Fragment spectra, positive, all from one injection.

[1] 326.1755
131.0490,100 C9H7O+ / 165.1148,48 C10H15NO+• / 98.0602,47 C5H8NO+ / 150.0912,31 C9H12NO+ / 161.0598,24 C10H9O2+ /
103.0543,24 C8H7+ / 326.1754,13 C20H24NO3+ precursor / 132.0524,9 / 166.1177,5 / 124.0752,4 C7H10NO+ /
164.1072,4 C10H14NO+ / 136.0759,4 / 135.0436,3 / 151.0946,3
Assignment: Composition C20H24NO3+; not identified further. Confidence 1.00. tR 398 s.

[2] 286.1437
201.0548,100 C12H9O3+ (*C(=O)C=CC=Cc1ccc2c(c1)OCO2) / 135.0438,41 / 171.0439,19 C11H7O2+ / 143.0493,19 C10H7O+ / 115.0542,18 C9H7+ /
286.1452,14 C17H20NO3+ precursor / 202.0582,12 / 173.0589,7 C11H9O2+ (*C=CC=Cc1ccc2c(c1)OCO2) / 159.0437,5 C10H7O2+ / 151.0996,4 /
136.0463,4 / 172.0481,2 / 112.0757,2 C6H10NO+ (*C(=O)N1CCCCC1)
Assignment: Piperine, C17H19NO3, [M+H]+, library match (level 2). SMILES O=C(C=CC=Cc1ccc2c(c1)OCO2)N1CCCCC1. tR 402 s.

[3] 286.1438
201.0546,100 C12H9O3+ (*C(=O)C=CC=Cc1ccc2c(c1)OCO2) / 135.0436,34 / 143.0485,21 C10H7O+ / 171.0444,19 C11H7O2+ / 115.0540,18 C9H7+ /
286.1434,15 C17H20NO3+ precursor / 202.0580,11 / 173.0606,9 / 159.0448,6 C10H7O2+ / 151.0984,4 /
144.0524,3 / 112.0752,2 C6H10NO+ (*C(=O)N1CCCCC1) / 172.0457,2 / 116.0570,2
Assignment: [M+H]+, C17H19NO3, O=C(C=CC=Cc1ccc2c(c1)OCO2)N1CCCCC1, Piperine [level 2]. tR 403 s.

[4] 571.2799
286.1435,100 C17H20NO3+ / 201.0547,54 C12H9O3+ / 313.2731,31 / 287.1480,18 / 135.0437,8 /
202.0575,7 / 314.2775,5 / 112.0744,4 / 155.0106,3 / 149.0220,3 /
288.1487,2 / 173.0588,2
Assignment: Composition C34H39N2O6+; not identified further. Confidence 1.00. tR 405 s.

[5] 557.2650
472.1764,100 C28H26NO6+ loss of C5H11N / 201.0540,85 C12H9O3+ / 155.0104,60 / 272.1284,54 C16H18NO3+ / 286.1434,48 C17H20NO3+ /
373.1078,48 C23H17O5+ / 486.1925,47 / 324.1237,40 C19H18NO4+ / 296.1280,39 C18H18NO3+ / 178.0867,35 C10H12NO2+ /
401.1025,34 C24H17O6+ / 444.1804,30 C27H26NO5+ / 473.1792,26 / 338.1717,25 C18H26O6+•
Assignment: C33H37N2O6+; most likely C33H36N2O6 as [M+H]+. No structure assigned. Likely class: Benzodioxoles. Confidence 0.96. tR 406 s.

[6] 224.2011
224.2008,100 C14H26NO+ precursor / 168.1384,58 C10H18NO+ loss of C4H8 / 81.0338,36 C5H5O+ / 98.0602,35 C5H8NO+ / 81.0703,25 C6H9+ /
95.0492,25 C6H7O+ / 151.1118,21 C10H15O+ loss of C4H11N / 109.1007,19 C8H13+ / 123.1166,17 C9H15+ / 109.0649,13 C7H9O+ /
154.1222,11 C9H16NO+ loss of C5H10 / 112.0755,11 C6H10NO+ / 126.0908,11 C7H12NO+ loss of C7H14 / 133.1007,10
Assignment: Composition C14H26NO+; not identified further. Confidence 1.00. tR 409 s.

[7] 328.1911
131.0489,100 C9H7O+ / 161.0595,24 C10H9O2+ / 103.0542,22 C8H7+ / 132.0524,9 / 167.1304,7 /
135.0438,5 / 152.1073,5 C9H14NO+ / 328.1910,3 C20H26NO3+ precursor / 162.0634,2 / 187.0750,2
Assignment: Composition C20H26NO3+; not identified further. Confidence 1.00. tR 409 s.

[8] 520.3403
184.0732,100 C5H15NO4P+ / 520.3400,23 C26H51NO7P+ precursor / 104.1069,20 C5H14NO+ / 185.0766,7 / 124.9992,6 C2H6O4P+ /
502.3294,5 C26H49NO6P+ loss of H2O / 86.0969,3 / 337.2731,3 / 258.1103,3
Assignment: Level 3: LPC 18:2 | C26H50NO7P | [M+H]+. tR 409 s.

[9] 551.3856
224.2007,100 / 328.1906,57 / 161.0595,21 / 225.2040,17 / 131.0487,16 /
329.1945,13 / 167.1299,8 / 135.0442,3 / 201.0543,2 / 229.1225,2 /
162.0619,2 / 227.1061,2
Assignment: Not annotated. tR 411 s.

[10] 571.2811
286.1440,100 C17H20NO3+ / 201.0549,73 C12H9O3+ / 352.1891,49 C22H26NO3+ / 112.0757,38 C6H10NO+ / 486.1924,33 C29H28NO6+ loss of C5H11N /
571.2779,28 C34H39N2O6+ precursor / 458.1975,17 C31H26N2O2+• / 444.1810,16 C27H26NO5+ / 287.1484,15 / 313.2740,15 /
401.1024,14 C24H17O6+ / 359.0934,12 / 135.0447,12 / 279.0632,11
Assignment: Composition C34H39N2O6+; not identified further. Confidence 1.00. tR 415 s.

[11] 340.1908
187.0744,100 C12H11O2+ / 157.0644,79 C11H9O+ / 129.0702,58 C10H9+ / 131.0492,38 C9H7O+ / 135.0443,26 /
112.0760,25 C6H10NO+ / 340.1887,20 C21H26NO3+ precursor / 159.0441,18 C10H7O2+ / 161.0609,17 / 188.0771,14 /
229.1207,14 / 138.0908,13 C8H12NO+ / 227.1071,13 C15H15O2+ / 213.0911,10 C14H13O2+
Assignment: Composition C21H26NO3+; not identified further. Likely class: Benzodioxoles. Confidence 0.98. tR 419 s.

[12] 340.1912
131.0488,100 C9H7O+ / 112.0756,62 C6H10NO+ / 179.1304,48 C11H17NO+• / 161.0597,34 C10H9O2+ / 164.1069,26 C10H14NO+ /
340.1911,25 C21H26NO3+ precursor / 138.0910,20 C8H12NO+ / 103.0544,19 C8H7+ / 132.0524,9 / 178.1231,8 C11H16NO+ /
84.0809,6 C5H10N+ / 180.1333,5 / 135.0440,4 / 113.0797,4
Assignment: Composition C21H26NO3+; not identified further. Likely class: Benzodioxoles. Confidence 0.99. tR 422 s.

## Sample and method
Source given for the study: food metagenome
MS platform: maXis
Extract: ethanol
Method: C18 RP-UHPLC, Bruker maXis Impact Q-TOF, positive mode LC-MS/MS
Material: food and beverage
Dataset: Global Foodomics dataset 3500
Keywords: food
Repository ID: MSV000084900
